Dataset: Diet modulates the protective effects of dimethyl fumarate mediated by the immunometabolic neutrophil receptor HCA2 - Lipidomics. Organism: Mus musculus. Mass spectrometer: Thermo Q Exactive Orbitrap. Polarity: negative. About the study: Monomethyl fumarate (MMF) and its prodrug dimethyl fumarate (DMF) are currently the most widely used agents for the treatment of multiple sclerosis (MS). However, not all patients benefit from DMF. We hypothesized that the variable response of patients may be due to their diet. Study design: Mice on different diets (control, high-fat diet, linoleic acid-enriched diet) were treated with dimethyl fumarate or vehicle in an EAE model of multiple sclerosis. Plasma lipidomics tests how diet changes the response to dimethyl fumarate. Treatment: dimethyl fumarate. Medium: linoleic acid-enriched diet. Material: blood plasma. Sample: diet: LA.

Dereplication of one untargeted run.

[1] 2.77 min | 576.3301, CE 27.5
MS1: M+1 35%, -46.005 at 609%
91.972 11
91.977 13
219.246 6
224.071 8
271.111 6 C13H20O4P-
291.233 100 C19H31O2-
293.151 6 C13H26O5P-
316.338 6
516.312 20 C26H47NO7P- loss of C2H4O2
526.108 7
Which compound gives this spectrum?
lysophosphatidylcholine; LPC 19:3; C27H50NO7P; [M+HCOO]-.

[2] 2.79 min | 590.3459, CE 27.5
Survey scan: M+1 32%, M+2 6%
224.070 2
242.081 3
305.249 100 C20H33O2-
530.325 9 C27H49NO7P- loss of C2H4O2
Which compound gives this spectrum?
Lipid LPC 20:3 (C28H52NO7P, [M+HCOO]-); chains and positions are not fixed.

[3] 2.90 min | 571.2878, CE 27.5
50.060 13
78.871 13
91.973 32
91.978 24
152.997 53 C3H6O5P-
218.075 15
241.012 56 C6H10O8P-
255.234 100 C16H31O2-
294.798 17
315.049 36 C9H16O10P-
359.923 17
391.226 20 C19H36O6P- loss of C6H12O6
417.456 19
571.290 99 C25H48O12P- (precursor)
What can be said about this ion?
Fragments are those of a lysophosphatidylinositol. Mass fits LPI 16:0, C25H49O12P, as [M-H]-. Branching and the place of the chain on the backbone are not determined.

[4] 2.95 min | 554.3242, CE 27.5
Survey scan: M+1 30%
59.014 5 C2H3O2-
78.959 6 O3P-
91.975 2
152.997 3
168.044 4 C4H11NO4P-
224.070 37 C7H15NO5P-
231.212 8 C17H27-
242.080 10 C7H17NO6P-
255.233 17 C16H31O2-
285.259 34 C21H33-
329.249 100 C22H33O2-
554.325 8 C29H49NO7P- (precursor)
What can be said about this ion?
Composition C29H49NO7P-; not identified further. Class: Glycerophospholipids.

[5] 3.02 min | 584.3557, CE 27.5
59.014 2
89.025 100 C3H5O3-
91.973 5
91.979 3
152.997 4 C3H6O5P-
222.019 2
254.045 3
255.233 16 C16H31O2-
272.054 2
285.259 10 C21H33-
329.249 31
480.311 4 C23H47NO7P- loss of C4H8O3
What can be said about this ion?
Composition C27H55NO10P-; not identified further. This ion alone may not settle the call.

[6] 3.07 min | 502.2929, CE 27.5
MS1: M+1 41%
91.973 3
91.979 3
196.039 10 C5H11NO5P-
214.050 3
305.212 3
305.249 100 C20H33O2- loss of C5H12NO5P
502.295 5 C25H45NO7P- (precursor)
Identity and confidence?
Fragments are those of a lysophosphatidylethanolamine. Mass fits LPE 20:3, C25H46NO7P, as [M-H]-. The chain is known only by its carbons and double bonds.

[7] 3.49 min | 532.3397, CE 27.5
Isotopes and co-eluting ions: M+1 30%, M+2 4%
224.070 10 C7H15NO5P-
307.264 100 C20H35O2-
532.341 5 C27H51NO7P- (precursor)
What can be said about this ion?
Composition C27H51NO7P-; not identified further. This ion alone may not settle the call.

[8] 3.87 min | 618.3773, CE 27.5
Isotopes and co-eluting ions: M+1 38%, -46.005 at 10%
59.051 3
91.976 9
92.869 3
104.886 3
145.870 4
224.070 13 C7H15NO5P-
267.221 3
307.691 3
308.773 3
333.280 100 C22H37O2-
558.358 27 C29H53NO7P- loss of C2H4O2
Which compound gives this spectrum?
Lipid: LPC 22:3 (C30H56NO7P, [M+HCOO]-). The chain is known only by its carbons and double bonds.

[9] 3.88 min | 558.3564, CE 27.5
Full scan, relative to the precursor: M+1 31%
89.043 9
91.972 11
91.978 22
217.977 5
224.070 9 C7H15NO5P-
242.080 8 C7H17NO6P-
283.264 92 C18H35O2-
333.280 100 C22H37O2-
348.046 6
400.691 5
539.185 7
Annotation?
Composition C29H53NO7P-; not identified further. This ion alone may not settle the call.

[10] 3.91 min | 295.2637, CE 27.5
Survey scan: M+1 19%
58.006 7
73.030 18 C3H5O2-
91.977 12
109.072 4
191.209 4
227.203 26 C14H27O2- loss of C5H8
265.254 23 C18H33O- loss of CH2O
293.250 6
295.264 100 C19H35O2- (precursor)
Best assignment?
Ion C19H35O2-, likely [M-H]- of C19H36O2; structure open.

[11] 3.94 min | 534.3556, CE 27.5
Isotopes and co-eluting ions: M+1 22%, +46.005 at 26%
81.878 2
91.975 7
309.280 100 C20H37O2-
461.919 2
Identity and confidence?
Composition C27H53NO7P-; not identified further. This ion alone may not settle the call.

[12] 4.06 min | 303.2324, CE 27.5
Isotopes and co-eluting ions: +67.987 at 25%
59.014 6 C2H3O2-
91.971 3
91.977 12
143.045 2
205.196 3 C15H25- loss of C5H6O2
259.243 13 C19H31- loss of CO2
303.233 100 C20H31O2- (precursor)
Which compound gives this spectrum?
Lipid FA 20:4 (C20H32O2, [M-H]-); chains and positions are not fixed.

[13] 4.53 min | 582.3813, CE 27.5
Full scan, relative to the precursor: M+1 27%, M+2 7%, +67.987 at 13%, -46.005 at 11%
82.906 5
91.975 16
141.163 5
224.069 8 C7H15NO5P-
297.280 100 C19H37O2-
522.209 6
522.356 32 C26H53NO7P- loss of C2H4O2
568.152 5
What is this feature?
Composition C28H57NO9P-; not identified further.

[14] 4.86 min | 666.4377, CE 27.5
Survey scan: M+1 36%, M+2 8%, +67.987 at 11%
199.171 100 C12H23O2-
606.410 3
Identity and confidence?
Head-group and chain ions give phosphatidylcholine: PC 12:0_12:0, C32H64NO8P, [M+HCOO]-.

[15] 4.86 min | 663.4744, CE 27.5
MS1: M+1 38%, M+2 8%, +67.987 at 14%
54.893 3
67.053 4
78.960 10 O3P-
91.974 10
138.900 3
141.170 4
168.044 52 C4H11NO4P-
247.108 3
378.858 4
427.512 4
428.436 4
447.900 4
538.728 4
603.452 100 C32H64N2O6P- loss of C2H4O2
Annotation?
SM 28:1;O2, C33H67N2O6P, [M+HCOO]-; sphingomyelin by its class-specific fragments. Sum composition; the individual chains are not resolved.

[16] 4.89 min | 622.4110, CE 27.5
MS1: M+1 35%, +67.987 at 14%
91.972 8
91.977 11
98.073 5
224.070 9 C7H15NO5P-
302.144 8
337.311 100 C22H41O2-
562.386 28 C29H57NO7P- loss of C2H4O2
Which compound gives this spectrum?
[M+HCOO]- of LPC 22:1, C30H60NO7P (rule-based lipid annotation).

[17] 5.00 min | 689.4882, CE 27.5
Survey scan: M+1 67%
60.921 12
78.959 17 O3P-
91.973 21
168.044 50 C4H11NO4P-
464.995 12
629.467 100 C34H66N2O6P- loss of C2H4O2
Best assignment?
SM 30:2;O2, C35H69N2O6P, [M+HCOO]-; sphingomyelin by its class-specific fragments.

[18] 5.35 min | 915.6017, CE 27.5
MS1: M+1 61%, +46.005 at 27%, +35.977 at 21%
91.977 36
109.035 6
205.160 27 C14H21O-
277.181 100 C17H25O3-
389.234 62 C23H33O5-
437.252 14
479.266 37 C26H39O8-
607.401 89 C38H55O6-
655.426 10 C39H59O8-
697.432 44 C41H61O9-
743.702 8
777.289 8
915.596 38 C56H83O10- (precursor)
Best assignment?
Ion C56H83O10-, likely [M-H]- of C56H84O10; structure open. Class: Benzene and substituted derivatives.
Structure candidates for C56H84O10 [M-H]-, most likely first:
CC(C)(C)c1cc(CCC(=O)OCC(CO)(COC(=O)CCc2cc(C(C)(C)C)c(O)c(C(C)(C)C)c2)COC(=O)CCc2cc(C(C)(C)C)c(O)c(C(C)(C)C)c2)cc(C(C)(C)C)c1O (0.56)
none of these (0.44)
